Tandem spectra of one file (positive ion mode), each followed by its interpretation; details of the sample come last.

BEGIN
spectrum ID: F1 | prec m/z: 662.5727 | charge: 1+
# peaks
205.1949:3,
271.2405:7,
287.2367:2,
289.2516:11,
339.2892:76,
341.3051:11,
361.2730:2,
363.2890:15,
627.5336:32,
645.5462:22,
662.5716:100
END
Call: Fragments: 627.5336 C41H71O4+, 339.2892 C21H39O3+. Lipid: DG 18:1_20:3 (C41H72O5, [M+NH4]+). Double-bond positions are not determined. Eluted at 8.0 min.

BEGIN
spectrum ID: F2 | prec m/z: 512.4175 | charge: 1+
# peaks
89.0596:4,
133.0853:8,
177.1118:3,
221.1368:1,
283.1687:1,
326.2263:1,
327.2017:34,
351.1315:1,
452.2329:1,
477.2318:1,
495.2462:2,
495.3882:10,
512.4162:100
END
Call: Likely formula C26H54O8 ([M+NH4]+, ion C26H58NO8+). Class: Organooxygen compounds. Estimated probability 0.97. Eluted at 1.7 min.
Structure candidates for C26H54O8 [M+NH4]+, most likely first: Dodecylheptaglycol, CCCCCCCCCCCCOCCOCCOCCOCCOCCOCCOCCO, p=0.18; CCCCCCCCCCC(C)OCCOCCOCCOCCOCCOCCOCCO (in silico), p=0.07; CCCCCCCC(CCCC)OCCOCCOCCOCCOCCOCCOCCO, p=0.06; something else, p=0.69

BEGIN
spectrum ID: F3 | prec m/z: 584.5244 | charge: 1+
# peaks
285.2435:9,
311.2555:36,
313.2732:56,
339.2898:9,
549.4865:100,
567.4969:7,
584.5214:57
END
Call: Main product ions: 567.4969 C35H67O5+, 549.4865 C35H65O4+, 313.2732 C19H37O3+, 311.2555 C19H35O3+. Head-group and chain ions give diacylglycerol: DG 16:0_16:1, C35H66O5, [M+NH4]+. Eluted at 7.5 min.

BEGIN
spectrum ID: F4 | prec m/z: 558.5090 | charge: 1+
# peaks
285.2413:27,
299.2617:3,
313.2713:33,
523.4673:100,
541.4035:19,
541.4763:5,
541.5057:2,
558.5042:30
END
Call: Assigned ions: 313.2713 C19H37O3+, 285.2413 C17H33O3+. Level 3: DG 14:0_16:0 | C33H64O5 | [M+NH4]+. The spectrum gives chain length, not branching or attachment site. Eluted at 7.4 min.

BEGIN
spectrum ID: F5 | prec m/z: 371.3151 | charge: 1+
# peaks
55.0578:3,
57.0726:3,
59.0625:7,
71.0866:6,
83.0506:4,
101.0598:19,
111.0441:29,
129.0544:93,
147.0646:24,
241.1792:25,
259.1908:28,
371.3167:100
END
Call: Level 2: Di(2-ethylhexyl) adipate | C22H42O4 | [M+H]+ | CCCCC(CC)COC(=O)CCCCC(=O)OCC(CC)CCCC. Belongs to Lipids and lipid-like molecules / Fatty Acyls. Eluted at 4.0 min.

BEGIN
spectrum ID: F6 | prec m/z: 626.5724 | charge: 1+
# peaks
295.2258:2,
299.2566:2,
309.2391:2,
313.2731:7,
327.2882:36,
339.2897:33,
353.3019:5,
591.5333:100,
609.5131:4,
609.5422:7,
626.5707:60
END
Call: Level 3: DG 17:0_18:1 | C38H72O5 | [M+NH4]+. Chain lengths come from the fragments; sn-positions and double-bond positions are open. Eluted at 8.2 min.

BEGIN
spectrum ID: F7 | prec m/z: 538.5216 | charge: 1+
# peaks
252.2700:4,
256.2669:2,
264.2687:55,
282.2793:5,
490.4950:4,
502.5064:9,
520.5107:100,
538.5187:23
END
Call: Peaks explained: 490.4950 C33H64NO+, 282.2793 C18H36NO+, 264.2687 C18H34N+. Head-group and chain ions give ceramide: Cer 18:1;O2/16:0, C34H67NO3, [M+H]+. Eluted at 6.8 min.

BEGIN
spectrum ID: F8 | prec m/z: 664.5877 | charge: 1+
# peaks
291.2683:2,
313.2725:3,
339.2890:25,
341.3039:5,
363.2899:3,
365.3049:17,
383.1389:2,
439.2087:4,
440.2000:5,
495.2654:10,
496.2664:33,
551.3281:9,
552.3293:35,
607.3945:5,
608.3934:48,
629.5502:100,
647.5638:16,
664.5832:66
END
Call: diacylglycerol; DG 18:1_20:2; C41H74O5; [M+NH4]+. Eluted at 8.2 min.

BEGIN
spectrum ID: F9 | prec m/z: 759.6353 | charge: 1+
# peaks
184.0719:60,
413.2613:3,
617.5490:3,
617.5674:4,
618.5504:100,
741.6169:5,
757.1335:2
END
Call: SM 38:1;O2, C43H87N2O6P, [M+H]+; sphingomyelin by its class-specific fragments. Eluted at 7.2 min.

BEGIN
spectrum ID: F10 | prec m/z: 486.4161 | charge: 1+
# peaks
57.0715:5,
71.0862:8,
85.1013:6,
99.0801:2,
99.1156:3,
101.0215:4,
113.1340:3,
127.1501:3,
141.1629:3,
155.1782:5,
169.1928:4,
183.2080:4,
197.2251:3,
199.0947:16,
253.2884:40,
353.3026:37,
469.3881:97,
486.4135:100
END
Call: Fragment formulas: 469.3881 C28H53O5+, 353.3026 C22H41O3+, 253.2884 C18H37+. Likely formula C28H52O5 ([M+NH4]+, ion C28H56NO5+). Estimated probability 0.97. Eluted at 5.8 min.

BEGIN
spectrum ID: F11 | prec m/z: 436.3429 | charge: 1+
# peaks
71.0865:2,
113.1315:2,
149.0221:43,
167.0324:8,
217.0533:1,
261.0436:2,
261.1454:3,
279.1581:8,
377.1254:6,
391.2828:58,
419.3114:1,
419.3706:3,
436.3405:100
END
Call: Likely formula C26H42O4 ([M+NH4]+, ion C26H46NO4+). Class: Benzene and substituted derivatives. Estimated probability 0.94. Eluted at 3.5 min.

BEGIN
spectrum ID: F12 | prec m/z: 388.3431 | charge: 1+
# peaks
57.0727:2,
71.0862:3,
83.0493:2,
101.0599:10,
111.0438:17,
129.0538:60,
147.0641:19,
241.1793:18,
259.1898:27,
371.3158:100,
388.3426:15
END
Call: Peaks explained: 371.3158 C22H43O4+, 259.1898 C14H27O4+, 147.0641 C6H11O4+, 129.0538 C6H9O3+, 111.0438 C6H7O2+, 101.0599 C5H9O2+. Ion formula C22H46NO4+; adduct and structure open. Class: Fatty Acyls. Estimated probability 1.00. Eluted at 3.4 min.

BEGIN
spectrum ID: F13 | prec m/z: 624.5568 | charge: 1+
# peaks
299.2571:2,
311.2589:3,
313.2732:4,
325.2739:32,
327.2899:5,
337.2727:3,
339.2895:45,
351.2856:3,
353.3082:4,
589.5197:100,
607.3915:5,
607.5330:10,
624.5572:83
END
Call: Peaks explained: 589.5197 C38H69O4+, 339.2895 C21H39O3+, 325.2739 C20H37O3+. Head-group and chain ions give diacylglycerol: DG 17:1_18:1, C38H70O5, [M+NH4]+. Eluted at 7.9 min.

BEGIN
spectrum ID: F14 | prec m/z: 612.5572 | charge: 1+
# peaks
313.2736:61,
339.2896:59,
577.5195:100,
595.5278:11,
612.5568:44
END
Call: Fragment formulas: 595.5278 C37H71O5+, 577.5195 C37H69O4+, 339.2896 C21H39O3+, 313.2736 C19H37O3+. DG 16:0_18:1, C37H70O5, [M+NH4]+; diacylglycerol by its class-specific fragments. Chain lengths come from the fragments; sn-positions and double-bond positions are open. Eluted at 8.0 min.

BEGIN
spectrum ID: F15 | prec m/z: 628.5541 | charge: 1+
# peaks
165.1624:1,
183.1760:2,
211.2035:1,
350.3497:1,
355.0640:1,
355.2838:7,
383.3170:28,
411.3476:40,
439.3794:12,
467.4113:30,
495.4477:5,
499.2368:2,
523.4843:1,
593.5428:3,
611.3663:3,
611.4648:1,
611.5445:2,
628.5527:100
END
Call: Lipid: TG 34:0 (C37H70O6, [M+NH4]+). Only the total of carbons and double bonds is known. Eluted at 8.3 min.

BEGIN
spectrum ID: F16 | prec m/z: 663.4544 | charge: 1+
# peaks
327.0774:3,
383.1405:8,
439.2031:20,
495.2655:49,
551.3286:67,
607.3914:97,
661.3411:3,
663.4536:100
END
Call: Losses: C4H8 (butene) to 607.3914. Level 2: Tris(2,4-di-tert-butylphenyl)phosphate | C42H63O4P | [M+H]+ | CC(C)(C)c1ccc(OP(=O)(Oc2ccc(C(C)(C)C)cc2C(C)(C)C)Oc2ccc(C(C)(C)C)cc2C(C)(C)C)c(C(C)(C)C)c1. Belongs to Organic acids and derivatives > Organic phosphoric acids and derivatives. Eluted at 7.6 min.

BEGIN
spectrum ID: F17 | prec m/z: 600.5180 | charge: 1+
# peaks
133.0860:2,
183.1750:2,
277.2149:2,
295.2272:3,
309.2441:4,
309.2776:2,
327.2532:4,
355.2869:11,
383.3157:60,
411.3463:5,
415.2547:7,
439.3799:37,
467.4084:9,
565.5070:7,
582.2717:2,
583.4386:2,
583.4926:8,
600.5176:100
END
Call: Level 3: TG 32:0 | C35H66O6 | [M+NH4]+. Sum composition; the individual chains are not resolved. Eluted at 7.8 min.

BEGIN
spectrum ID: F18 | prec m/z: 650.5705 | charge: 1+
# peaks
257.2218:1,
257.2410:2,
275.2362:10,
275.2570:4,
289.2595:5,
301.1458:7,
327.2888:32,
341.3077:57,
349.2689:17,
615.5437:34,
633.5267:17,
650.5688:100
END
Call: Ion formula C40H76NO5+; adduct and structure open. Class: Glycerolipids. Estimated probability 0.94. Eluted at 8.2 min.

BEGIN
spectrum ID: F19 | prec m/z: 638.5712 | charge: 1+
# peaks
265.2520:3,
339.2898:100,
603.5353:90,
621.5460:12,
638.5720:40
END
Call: Ion formula C39H76NO5+; adduct and structure open. Class: Glycerolipids. Estimated probability 1.00. Eluted at 8.1 min.

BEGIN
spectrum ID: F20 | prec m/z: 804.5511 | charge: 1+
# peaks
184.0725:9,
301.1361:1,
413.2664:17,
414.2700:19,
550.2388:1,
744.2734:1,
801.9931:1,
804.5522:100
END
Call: phosphatidylcholine; PC 38:7; C46H78NO8P; [M+H]+. Sum composition; the individual chains are not resolved. Eluted at 5.5 min.

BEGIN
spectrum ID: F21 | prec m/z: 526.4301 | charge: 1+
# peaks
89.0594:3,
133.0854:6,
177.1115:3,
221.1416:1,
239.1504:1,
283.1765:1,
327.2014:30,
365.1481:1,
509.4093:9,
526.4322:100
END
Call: Likely formula C27H56O8 ([M+NH4]+, ion C27H60NO8+). Class: Organooxygen compounds. Estimated probability 0.92. Eluted at 2.1 min.

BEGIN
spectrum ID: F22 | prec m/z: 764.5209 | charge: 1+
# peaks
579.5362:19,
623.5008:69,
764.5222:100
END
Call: phosphatidylethanolamine; PE 38:6; C43H74NO8P; [M+H]+. Sum composition; the individual chains are not resolved. Eluted at 6.3 min.

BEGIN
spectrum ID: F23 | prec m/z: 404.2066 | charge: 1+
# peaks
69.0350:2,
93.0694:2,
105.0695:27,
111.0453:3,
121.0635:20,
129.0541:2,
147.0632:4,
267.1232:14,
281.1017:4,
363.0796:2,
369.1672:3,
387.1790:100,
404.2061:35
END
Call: Likely formula C22H26O6 ([M+NH4]+, ion C22H30NO6+). Estimated probability 0.99. Eluted at 0.6 min.
Structure candidates for C22H26O6 [M+NH4]+, most likely first: Cc1ccc(C2OC3COC(c4ccc(C)cc4)OC3C(C(O)CO)O2)cc1, p=0.47; Cc1cccc(C2OC3COC(c4cccc(C)c4)OC3C(C(O)CO)O2)c1, p=0.06; Cc1ccccc1C1OC2COC(c3ccccc3C)OC2C(C(O)CO)O1, p=0.05; Cc1ccc(C2OCC(C3OC(c4ccc(C)cc4)OC3C(O)CO)O2)cc1, p=0.04; something else, p=0.38

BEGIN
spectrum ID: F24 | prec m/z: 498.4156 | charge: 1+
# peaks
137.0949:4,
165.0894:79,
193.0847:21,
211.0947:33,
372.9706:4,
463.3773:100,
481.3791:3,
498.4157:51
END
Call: Likely formula C29H52O5 ([M+NH4]+, ion C29H56NO5+). Estimated probability 0.98. Eluted at 5.5 min.

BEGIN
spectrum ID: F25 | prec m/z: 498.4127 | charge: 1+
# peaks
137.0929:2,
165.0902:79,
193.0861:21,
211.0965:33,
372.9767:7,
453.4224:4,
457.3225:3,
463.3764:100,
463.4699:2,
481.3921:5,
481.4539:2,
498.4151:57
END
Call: Likely formula C29H52O5 ([M+NH4]+, ion C29H56NO5+). Estimated probability 0.98. Eluted at 5.7 min.

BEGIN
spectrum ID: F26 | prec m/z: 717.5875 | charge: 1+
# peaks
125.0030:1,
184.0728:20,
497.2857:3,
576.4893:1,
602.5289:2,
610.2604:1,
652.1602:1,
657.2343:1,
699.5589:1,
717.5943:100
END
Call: SM 35:1;O2, C40H81N2O6P, [M+H]+; sphingomyelin by its class-specific fragments. Only the total of carbons and double bonds is known. Eluted at 6.1 min.

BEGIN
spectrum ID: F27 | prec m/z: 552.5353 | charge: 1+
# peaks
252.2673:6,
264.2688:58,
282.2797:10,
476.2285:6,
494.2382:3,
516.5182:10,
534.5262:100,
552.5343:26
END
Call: Cer 18:1;O2/17:0, C35H69NO3, [M+H]+; ceramide by its class-specific fragments. Double-bond positions are not determined. Eluted at 7.2 min.

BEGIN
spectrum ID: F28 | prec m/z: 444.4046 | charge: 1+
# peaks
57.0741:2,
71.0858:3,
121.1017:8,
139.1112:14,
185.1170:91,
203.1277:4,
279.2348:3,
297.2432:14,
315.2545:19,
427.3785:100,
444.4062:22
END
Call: Ion formula C26H54NO4+; adduct and structure open. Class: Fatty Acyls. Estimated probability 1.00. Eluted at 5.7 min.

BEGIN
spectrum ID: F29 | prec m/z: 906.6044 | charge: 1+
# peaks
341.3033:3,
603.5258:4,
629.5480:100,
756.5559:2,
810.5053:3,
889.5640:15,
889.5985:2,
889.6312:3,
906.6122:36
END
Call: [M+NH4]+ of PI 38:3, C47H85O13P (rule-based lipid annotation). Sum composition; the individual chains are not resolved. Eluted at 6.5 min.

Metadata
Organism or sample type: Homo sapiens
Study design: Huh-7 (HuH-7 Lok) hepatoma cells with stable overexpression or shRNA knockdown of NAFLD-associated genes (GCKR, PPP1R3B, TM6SF2) were lipid-starved and loaded with oleic acid. Untargeted lipidomics compares each modified line with its vector or non-targeting control.
Sample: time: 24 h; medium: delipidated serum DMEM; strain: HuH-7 Lok; material: cultured hepatoma cells; genotype: empty vector control; method: positive mode QTOF lipidomics; treatment: oleic acid 200 uM
Study: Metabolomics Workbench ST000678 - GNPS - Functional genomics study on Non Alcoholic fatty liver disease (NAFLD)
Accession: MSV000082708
